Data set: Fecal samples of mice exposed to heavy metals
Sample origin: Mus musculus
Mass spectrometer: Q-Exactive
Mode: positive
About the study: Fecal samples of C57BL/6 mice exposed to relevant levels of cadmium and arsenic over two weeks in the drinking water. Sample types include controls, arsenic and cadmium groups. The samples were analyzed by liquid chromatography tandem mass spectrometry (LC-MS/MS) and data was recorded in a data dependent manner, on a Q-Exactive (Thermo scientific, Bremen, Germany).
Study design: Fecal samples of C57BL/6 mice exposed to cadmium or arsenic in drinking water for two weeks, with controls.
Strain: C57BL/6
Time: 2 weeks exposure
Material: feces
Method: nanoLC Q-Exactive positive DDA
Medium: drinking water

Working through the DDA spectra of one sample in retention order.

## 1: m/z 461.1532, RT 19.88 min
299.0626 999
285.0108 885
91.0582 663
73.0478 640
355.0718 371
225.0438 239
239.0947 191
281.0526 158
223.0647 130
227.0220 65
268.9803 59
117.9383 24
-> No annotation.

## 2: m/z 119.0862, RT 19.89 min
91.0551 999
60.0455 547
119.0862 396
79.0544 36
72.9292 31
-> The ion is C9H11+.
Peaks:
119.0862 C9H11+ precursor
91.0551 C7H7+

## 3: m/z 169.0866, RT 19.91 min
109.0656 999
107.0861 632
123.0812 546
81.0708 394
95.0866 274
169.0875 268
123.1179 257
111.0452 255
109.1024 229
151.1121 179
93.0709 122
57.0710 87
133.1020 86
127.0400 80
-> Ion C9H13O3+, likely [M+H]+ of C9H12O3; structure open.
Peaks:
169.0875 C9H13O3+ precursor
127.0400 C6H7O3+
123.0812 C8H11O+
111.0452 C6H7O2+
109.0656 C7H9O+
107.0861 C8H11+
95.0866 C7H11+
93.0709 C7H9+
81.0708 C6H9+
57.0710 C4H9+
